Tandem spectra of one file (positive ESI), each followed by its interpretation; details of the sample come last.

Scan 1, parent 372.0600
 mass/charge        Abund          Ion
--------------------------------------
     255.007           56 C10H4F3N3S+•
     256.015           12 C10H5F3N3S+
     294.031            9 C13H7F3N3S+ (loss of C2H6O3)
     297.018           18 C12H6F3N3OS+•
     298.025           13 C12H7F3N3OS+ (loss of C3H6O2)
     308.046           41 C14H9F3N3S+ (loss of CH2O2 + H2O)
     312.041            5 C13H9F3N3OS+ (loss of C2H4O2)
     325.049           68 C14H10F3N3OS+•
     329.839           12
     330.846           10
     340.035           21 C14H9F3N3O2S+ (loss of CH4O)
     347.849            5
     354.052           17 C15H11F3N3O2S+ (loss of H2O)
     372.062          100  precursor
Annotation: Precursor ion composition C15H13F3N3O3S+; no structure assigned. It comes off at 2.9 min.

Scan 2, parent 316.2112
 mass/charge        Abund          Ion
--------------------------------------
     102.091            4   C5H12NO+
     123.117            2     C9H15+
     159.065            2   C7H11O4+
     176.092           12  C7H14NO4+
     216.123           36 C10H18NO4+
     257.175            2 C14H25O4+ (loss of C2H5NO)
     260.149            2 C12H22NO5+ (loss of C4H8)
     316.212          100  precursor
Annotation: Ion C16H30NO5+, likely [M+H]+ of C16H29NO5; structure open. It comes off at 3.2 min.
Chance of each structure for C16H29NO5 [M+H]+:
- COC(=O)CCC(=O)OCCN1C(C)(C)CC(O)CC1(C)C, p=37%
- C=C(CC(=O)OC)OOCCN1C(C)(C)CC(O)CC1(C)C, p=17%
- something else, p=46%

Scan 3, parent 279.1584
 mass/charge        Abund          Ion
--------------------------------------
     149.023          100    C8H5O3+
     260.861            6
Annotation: Ion C16H23O4+, likely [M+H]+ of C16H22O4; structure open. It comes off at 3.6 min.
Chance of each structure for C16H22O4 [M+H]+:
- Diisobutyl phthalate, CC(C)COC(=O)c1ccccc1C(=O)OCC(C)C, p=29%
- Dibutyl phthalate, CCCCOC(=O)c1ccccc1C(=O)OCCCC, p=8%
- Octyl hydrogen phthalate, CCCCCCCCOC(=O)c1ccccc1C(=O)O, p=7%
- MEHP, CCCCC(CC)COC(=O)c1ccccc1C(=O)O, p=7%
- 2-Methyl butyl propyl phthalate, CCCOC(=O)c1ccccc1C(=O)OCC(C)CC, p=3%
- something else, p=46%

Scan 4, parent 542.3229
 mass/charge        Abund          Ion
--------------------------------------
     104.107           44   C5H14NO+
     184.073          100 C5H15NO4P+
     524.313            7 C28H47NO6P+ (loss of H2O)
     542.323           10  precursor
Annotation: Lipid: LPC 20:5 (C28H48NO7P, [M+H]+). It comes off at 6.1 min.

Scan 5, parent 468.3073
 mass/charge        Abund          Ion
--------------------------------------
     104.107           46   C5H14NO+
     184.073          100 C5H15NO4P+
     450.298           12 C22H45NO6P+ (loss of H2O)
     468.308           30  precursor
Annotation: LPC 14:0, C22H46NO7P, [M+H]+; lysophosphatidylcholine by its class-specific fragments. The spectrum gives chain length, not branching or attachment site. It comes off at 6.1 min.

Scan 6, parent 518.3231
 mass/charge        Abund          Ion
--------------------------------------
     104.107           47   C5H14NO+
     184.073          100 C5H15NO4P+
     500.313            9 C26H47NO6P+ (loss of H2O)
     518.324           21  precursor
Annotation: [M+H]+ of LPC 18:3, C26H48NO7P (rule-based lipid annotation). Double-bond position and branching are not determined. It comes off at 6.3 min.

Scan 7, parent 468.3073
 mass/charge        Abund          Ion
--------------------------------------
     104.107           47   C5H14NO+
     184.073          100 C5H15NO4P+
     450.297           11 C22H45NO6P+ (loss of H2O)
     468.308           29  precursor
Annotation: Lipid: LPC 14:0 (C22H46NO7P, [M+H]+). It comes off at 6.4 min.

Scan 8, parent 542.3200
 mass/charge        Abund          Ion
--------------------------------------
     146.982           61 C2H5NaO4P+
     337.274           28  C21H37O3+
     359.256            8 C21H36NaO3+
     483.248          100 C23H41NaO7P+ (loss of C3H9N)
     542.321           34  precursor
Annotation: Ion C26H50NNaO7P+, likely [M+Na]+ of C26H50NO7P; structure open. It comes off at 6.6 min.

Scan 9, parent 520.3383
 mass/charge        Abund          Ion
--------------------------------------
     104.107           45   C5H14NO+
     184.073          100 C5H15NO4P+
     502.329           10 C26H49NO6P+ (loss of H2O)
     520.339           24  precursor
Annotation: lysophosphatidylcholine; LPC 18:2; C26H50NO7P; [M+H]+. Double-bond position and branching are not determined. It comes off at 7.0 min.

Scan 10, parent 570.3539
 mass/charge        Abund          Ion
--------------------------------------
     104.107           46   C5H14NO+
     184.073          100 C5H15NO4P+
     511.269            5
     552.344            9 C30H51NO6P+ (loss of H2O)
     570.355           17  precursor
Annotation: Lipid: LPC 22:5 (C30H52NO7P, [M+H]+). Double-bond position and branching are not determined. It comes off at 7.2 min.

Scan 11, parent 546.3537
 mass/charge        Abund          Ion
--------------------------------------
     104.107           45   C5H14NO+
     184.073          100 C5H15NO4P+
     528.345           10 C28H51NO6P+ (loss of H2O)
     546.355           21  precursor
Annotation: Level 3: LPC 20:3 | C28H52NO7P | [M+H]+. It comes off at 7.3 min.

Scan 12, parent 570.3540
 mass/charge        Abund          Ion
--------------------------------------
     104.107           50   C5H14NO+
     184.073          100 C5H15NO4P+
     510.267            5
     552.345            9 C30H51NO6P+ (loss of H2O)
     570.354           17  precursor
Annotation: Level 3: LPC 22:5 | C30H52NO7P | [M+H]+. Double-bond position and branching are not determined. It comes off at 7.4 min.

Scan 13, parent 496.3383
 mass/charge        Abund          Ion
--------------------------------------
     104.107           48   C5H14NO+
     184.073          100 C5H15NO4P+
     313.274            4  C19H37O3+
     478.329           12 C24H49NO6P+ (loss of H2O)
     496.340           30  precursor
Annotation: Fragments are those of a lysophosphatidylcholine. Mass fits LPC 16:0, C24H50NO7P, as [M+H]+. Branching and the place of the chain on the backbone are not determined. It comes off at 7.5 min.

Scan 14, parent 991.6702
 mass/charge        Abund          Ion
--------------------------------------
     104.107           56   C5H14NO+
     184.073          100 C5H15NO4P+
     185.077            6
     478.330           16
     479.333            6
     496.340           92
     497.343           32
Annotation: The ion is C48H101N2O14P2+. It comes off at 7.5 min.

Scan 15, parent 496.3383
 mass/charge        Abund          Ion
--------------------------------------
     104.107           44   C5H14NO+
     184.073          100 C5H15NO4P+
     478.329           10 C24H49NO6P+ (loss of H2O)
     496.339           26  precursor
Annotation: LPC 16:0, C24H50NO7P, [M+H]+; lysophosphatidylcholine by its class-specific fragments. It comes off at 7.8 min.

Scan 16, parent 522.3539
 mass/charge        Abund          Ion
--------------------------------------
     104.107           46   C5H14NO+
     184.073          100 C5H15NO4P+
     504.345           11 C26H51NO6P+ (loss of H2O)
     522.355           26  precursor
Annotation: Fragments are those of a lysophosphatidylcholine. Mass fits LPC 18:1, C26H52NO7P, as [M+H]+. It comes off at 7.9 min.

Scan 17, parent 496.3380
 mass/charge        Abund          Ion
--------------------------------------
     104.107           41   C5H14NO+
     184.073          100 C5H15NO4P+
     478.329           10 C24H49NO6P+ (loss of H2O)
     496.339           26  precursor
Annotation: lysophosphatidylcholine; LPC 16:0; C24H50NO7P; [M+H]+. The spectrum gives chain length, not branching or attachment site. It comes off at 8.0 min.

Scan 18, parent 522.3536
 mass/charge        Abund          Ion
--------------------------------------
     104.107           45   C5H14NO+
     184.073          100 C5H15NO4P+
     504.344           11 C26H51NO6P+ (loss of H2O)
     522.355           27  precursor
Annotation: [M+H]+ of LPC 18:1, C26H52NO7P (rule-based lipid annotation). It comes off at 8.1 min.

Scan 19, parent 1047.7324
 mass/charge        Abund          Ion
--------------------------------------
     104.107           54   C5H14NO+
     105.110            4
     184.073          100 C5H15NO4P+
     185.077            8
     506.361           13
     507.364            8
     524.371           74
     525.374           43
     526.377            7
Annotation: The ion is C52H109N2O14P2+. It comes off at 9.1 min.

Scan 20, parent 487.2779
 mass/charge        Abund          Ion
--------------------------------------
     146.982           21 C2H5NaO4P+
     341.305           16  C21H41O3+
     443.253            3 C21H41NaO6P+ (loss of C2H4O)
     487.279          100  precursor
Annotation: Ion C23H45NaO7P+, likely [M+Na]+ of C23H45O7P; structure open. It comes off at 9.1 min.
Chance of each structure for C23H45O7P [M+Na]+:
- CCCCCCCCCCCCCCCCCC(=O)OCC(O)COP1(=O)OCCO1 (in silico), p=19%
- something else, p=81%

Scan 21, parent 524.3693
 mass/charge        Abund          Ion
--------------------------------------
     104.107           47   C5H14NO+
     184.073          100 C5H15NO4P+
     506.360           13 C26H53NO6P+ (loss of H2O)
     524.371           30  precursor
Annotation: LPC 18:0, C26H54NO7P, [M+H]+; lysophosphatidylcholine by its class-specific fragments. It comes off at 9.1 min.

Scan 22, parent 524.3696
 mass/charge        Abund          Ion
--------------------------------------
     104.107           46   C5H14NO+
     184.073          100 C5H15NO4P+
     506.360           12 C26H53NO6P+ (loss of H2O)
     524.371           28  precursor
Annotation: Fragments are those of a lysophosphatidylcholine. Mass fits LPC 18:0, C26H54NO7P, as [M+H]+. The spectrum gives chain length, not branching or attachment site. It comes off at 9.3 min.

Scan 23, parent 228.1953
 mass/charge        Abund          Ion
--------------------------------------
      95.085           53     C7H11+
      97.101           19     C7H13+
     109.101           52     C8H13+
     119.085           13     C9H11+
     123.117            7     C9H15+
     133.101           16 C10H13+ (loss of C3H13NO2)
     137.096           10
     147.117           10 C11H15+ (loss of C2H11NO2)
     151.148           14 C11H19+ (loss of C2H7NO2)
     175.148          100 C13H19+ (loss of 2 H2O + NH3)
     193.159           58 C13H21O+ (loss of H2O + NH3)
     210.185           66 C13H24NO+ (loss of H2O)
     211.169           29 C13H23O2+ (loss of NH3)
     228.196           63  precursor
Annotation: The ion is C13H26NO2+. It comes off at 9.8 min.

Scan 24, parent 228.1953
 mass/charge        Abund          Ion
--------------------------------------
      95.085           52     C7H11+
      97.101           20     C7H13+
     109.101           52     C8H13+
     119.085           12     C9H11+
     123.117            8     C9H15+
     133.101           16 C10H13+ (loss of C3H13NO2)
     137.096           11
     147.117           10 C11H15+ (loss of C2H11NO2)
     151.148           16 C11H19+ (loss of C2H7NO2)
     175.148          100 C13H19+ (loss of 2 H2O + NH3)
     193.159           62 C13H21O+ (loss of H2O + NH3)
     210.185           69 C13H24NO+ (loss of H2O)
     211.169           33 C13H23O2+ (loss of NH3)
     228.196           64  precursor
Annotation: The ion is C13H26NO2+. It comes off at 10.2 min.

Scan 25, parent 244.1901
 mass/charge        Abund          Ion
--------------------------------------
      95.085           10     C7H11+
      97.101           24     C7H13+
     107.085           11     C8H11+
     111.080            7    C7H11O+
     111.117            7     C8H15+
     121.101           16     C9H13+
     123.117            4     C9H15+
     125.096            5    C8H13O+
     163.148           98 C12H19+ (loss of CH7NO3)
     181.159          100 C12H21O+ (loss of CH5NO2)
     198.185           15 C12H24NO+ (loss of CH2O2)
     227.164           38 C13H23O3+ (loss of NH3)
     244.191            9  precursor
Annotation: The ion is C13H26NO3+. It comes off at 10.3 min.

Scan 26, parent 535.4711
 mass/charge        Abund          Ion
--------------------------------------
      93.070            5      C7H9+
      95.085           27     C7H11+
      97.101           15     C7H13+
     107.085            5     C8H11+
     109.101           30     C8H13+
     111.117            8     C8H15+
     121.101           22     C9H13+
     123.117           13     C9H15+
     135.117           16    C10H15+
     149.132            6    C11H17+
     191.179           11    C14H23+
     209.190           20   C14H25O+
     253.253            9   C17H33O+
     535.472          100  precursor
Annotation: The ion is C34H63O4+. Likely class: Glycerolipids. It comes off at 13.6 min.

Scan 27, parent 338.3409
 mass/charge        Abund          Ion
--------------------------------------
      95.085           10
      97.101           17     C7H13+
     109.101            8     C8H13+
     111.117           11     C8H15+
     114.091           11   C6H12NO+
     121.101            8     C9H13+
     128.107           11   C7H14NO+
     135.117           11    C10H15+
     142.123            9   C8H16NO+
     149.132           10    C11H17+
     163.148            7    C12H19+
     303.304           33 C22H39+ (loss of H2O + NH3)
     321.315           37 C22H41O+ (loss of NH3)
     338.341          100  precursor
Annotation: FA 22:1 amide, C22H43NO, [M+H]+ (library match). The chain is known only by its carbons and double bonds. It comes off at 13.9 min.

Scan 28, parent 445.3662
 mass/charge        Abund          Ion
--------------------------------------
      95.085            9     C7H11+
      97.101            9     C7H13+
     111.117           10     C8H15+
     139.075           52   C8H11O2+
     149.132           12    C11H17+
     163.148           13    C12H19+
     165.054           19    C9H9O3+
     165.091           10  C10H13O2+
     177.091           14  C11H13O2+
     193.086           16  C11H13O3+
     289.289           14    C21H37+
     307.299           26   C21H39O+
     427.357           13 C29H47O2+ (loss of H2O)
     445.367          100  precursor
Annotation: The ion is C29H49O3+. It comes off at 14.4 min.

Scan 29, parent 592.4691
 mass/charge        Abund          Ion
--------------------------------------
     104.107          100   C5H14NO+
     125.000            4   C2H6O4P+
     184.073           24 C5H15NO4P+
     592.469           76  precursor
Annotation: Lipid LPC O-24:1 (C32H66NO6P, [M+H]+); chains and positions are not fixed. It comes off at 14.5 min.

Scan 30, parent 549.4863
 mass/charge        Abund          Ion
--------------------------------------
      93.070            4      C7H9+
      95.085           29     C7H11+
      97.101           12     C7H13+
     109.101           18     C8H13+
     111.117            7     C8H15+
     121.101           16     C9H13+
     123.117           13     C9H15+
     135.117           15    C10H15+
     137.132            9    C10H17+
     149.132            7    C11H17+
     219.211            7    C16H27+
     237.221           19   C16H29O+
     239.237           11   C16H31O+
     549.487          100  precursor
Annotation: Ion C35H65O4+, likely [M+H-H2O]+ of C35H66O5; structure open. It comes off at 14.6 min.

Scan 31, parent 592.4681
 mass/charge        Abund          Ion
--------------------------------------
     104.107          100   C5H14NO+
     184.073           21 C5H15NO4P+
     592.470           65  precursor
Annotation: Lipid LPC O-24:1 (C32H66NO6P, [M+H]+); chains and positions are not fixed. It comes off at 14.7 min.

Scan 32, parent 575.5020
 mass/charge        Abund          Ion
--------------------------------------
      93.070            8      C7H9+
      95.085           38     C7H11+
      97.101            8     C7H13+
     107.085            6     C8H11+
     109.101           28     C8H13+
     121.101            9     C9H13+
     123.117           20     C9H15+
     133.101            5    C10H13+
     135.117            7    C10H15+
     137.132           10    C10H17+
     161.132            6    C12H17+
     239.237           11   C16H31O+
     263.237           14   C18H31O+
     575.503          100  precursor
Annotation: The ion is C37H67O4+. Likely class: Glycerolipids. It comes off at 15.0 min.

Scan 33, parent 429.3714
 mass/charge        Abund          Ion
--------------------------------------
     149.096            6   C10H13O+
     163.112           18   C11H15O+
     165.091          100  C10H13O2+
     175.112            6   C12H15O+
     177.091            9  C11H13O2+
     191.107           11  C12H15O2+
     205.122           14  C13H17O2+
     219.138           11  C14H19O2+
     233.153            7  C15H21O2+
     289.216            5  C19H29O2+
     303.232            5  C20H31O2+
     401.342            6 C27H45O2+ (loss of C2H4)
     411.362            4 C29H47O+ (loss of H2O)
     429.372           60  precursor
Annotation: The ion is C29H49O2+. It comes off at 15.7 min.

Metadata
Organism: Homo sapiens
MS platform: LTQ Velos ETD
Preparation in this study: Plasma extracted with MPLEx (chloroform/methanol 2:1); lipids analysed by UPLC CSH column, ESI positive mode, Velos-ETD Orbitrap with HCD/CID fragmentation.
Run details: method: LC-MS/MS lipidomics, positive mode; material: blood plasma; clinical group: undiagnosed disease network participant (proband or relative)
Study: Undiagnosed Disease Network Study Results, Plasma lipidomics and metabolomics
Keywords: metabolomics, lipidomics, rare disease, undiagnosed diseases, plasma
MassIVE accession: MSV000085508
